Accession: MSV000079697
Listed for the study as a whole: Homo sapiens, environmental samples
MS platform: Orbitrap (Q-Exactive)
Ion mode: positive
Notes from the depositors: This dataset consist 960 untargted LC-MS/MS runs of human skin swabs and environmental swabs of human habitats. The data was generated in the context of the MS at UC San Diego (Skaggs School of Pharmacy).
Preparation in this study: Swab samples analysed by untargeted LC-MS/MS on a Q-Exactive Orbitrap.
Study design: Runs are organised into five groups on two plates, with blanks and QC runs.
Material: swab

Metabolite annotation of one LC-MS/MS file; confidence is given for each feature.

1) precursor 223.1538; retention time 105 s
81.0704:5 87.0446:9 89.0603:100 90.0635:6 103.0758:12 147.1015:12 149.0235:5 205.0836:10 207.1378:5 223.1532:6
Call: Main product ions: 147.1015 C7H15O3+, 103.0758 C5H11O2+, 89.0603 C4H9O2+, 87.0446 C4H7O2+, 81.0704 C6H9+. C10H23O5+; most likely C10H22O5 as [M+H]+. No structure assigned. Likely class: Organooxygen compounds.
Ranked candidates for C10H22O5 [M+H]+: 0.16 CC(O)COC(C)COCCOCCO (in silico) | 0.08 2-[2-[2-(2-hydroxyethoxy)ethoxy]propoxy]propan-1-ol, CC(CO)OCC(C)OCCOCCO | 0.03 CC(CO)OC(C)COCCOCCO (in silico) | 0.73 none of these

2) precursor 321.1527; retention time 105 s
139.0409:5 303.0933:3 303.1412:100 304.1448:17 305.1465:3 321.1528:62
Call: Unassigned.

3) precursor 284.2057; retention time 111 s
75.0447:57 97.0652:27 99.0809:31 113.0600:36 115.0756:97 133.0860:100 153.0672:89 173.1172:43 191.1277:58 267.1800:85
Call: C12H30NO6+; most likely C12H26O6 as [M+NH4]+. No structure assigned.
Ranked candidates for C12H26O6 [M+NH4]+: 0.23 3-[2,3-bis(3-hydroxypropoxy)propoxy]propan-1-ol, OCCCOCC(COCCCO)OCCCO | 0.10 1-[2,3-bis(2-hydroxypropoxy)propoxy]propan-2-ol, CC(O)COCC(COCC(C)O)OCC(C)O | 0.67 none of these

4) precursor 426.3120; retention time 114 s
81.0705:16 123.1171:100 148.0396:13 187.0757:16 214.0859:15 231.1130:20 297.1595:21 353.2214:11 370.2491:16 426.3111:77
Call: The ion is C26H40N3O2+.

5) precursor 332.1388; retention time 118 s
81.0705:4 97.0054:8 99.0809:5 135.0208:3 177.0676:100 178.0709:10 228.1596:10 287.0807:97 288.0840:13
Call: Unknown.

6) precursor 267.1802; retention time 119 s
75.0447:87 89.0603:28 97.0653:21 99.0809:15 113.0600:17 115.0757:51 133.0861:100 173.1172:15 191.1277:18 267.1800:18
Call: The ion is C12H27O6+.

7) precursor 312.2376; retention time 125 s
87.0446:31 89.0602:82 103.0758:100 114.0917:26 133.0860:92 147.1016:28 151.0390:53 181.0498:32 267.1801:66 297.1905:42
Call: The ion is C14H34NO6+.

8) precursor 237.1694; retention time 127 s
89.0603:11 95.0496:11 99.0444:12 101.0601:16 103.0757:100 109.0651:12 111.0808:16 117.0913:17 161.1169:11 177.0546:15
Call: C11H25O5+; most likely C11H24O5 as [M+H]+. No structure assigned.

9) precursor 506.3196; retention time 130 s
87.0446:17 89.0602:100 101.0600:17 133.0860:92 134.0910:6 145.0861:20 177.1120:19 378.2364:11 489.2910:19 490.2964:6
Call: Level 3: related to the [M+NH4]+ ion of dodecaethylene glycol, OCCOCCOCCOCCOCCOCCOCCOCCOCCOCCOCCOCCO, with -C3H6O (-58.0419 Da). Likely C21H44O12, observed as [M+NH4]+. The link is tentative.

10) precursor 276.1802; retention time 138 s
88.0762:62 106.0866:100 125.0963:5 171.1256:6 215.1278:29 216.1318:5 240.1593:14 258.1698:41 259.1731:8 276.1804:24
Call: C13H26NO5+; most likely C13H25NO5 as [M+H]+. No structure assigned.
Ranked candidates for C13H25NO5 [M+H]+: 0.19 O=C(O)CCCCCCCC(=O)OCCNCCO (in silico) | 0.05 O=C(O)CCCCCCCC(=O)N(CCO)CCO (in silico) | 0.76 none of these

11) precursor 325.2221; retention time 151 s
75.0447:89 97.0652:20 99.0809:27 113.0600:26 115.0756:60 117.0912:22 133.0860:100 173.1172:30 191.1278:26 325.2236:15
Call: C15H33O7+; most likely C15H32O7 as [M+H]+. No structure assigned.
Ranked candidates for C15H32O7 [M+H]+: 0.12 CC(O)COCC(COCC(C)OCC(C)O)OCC(C)O | 0.05 CC(O)COC(C)COCC(O)COC(C)COC(C)CO | 0.83 none of these

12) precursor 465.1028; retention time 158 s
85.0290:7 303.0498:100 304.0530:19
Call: Peaks explained: 303.0498 C15H11O7+, 85.0290 C4H5O2+. The ion is C21H21O12+. Likely class: Flavonoids.
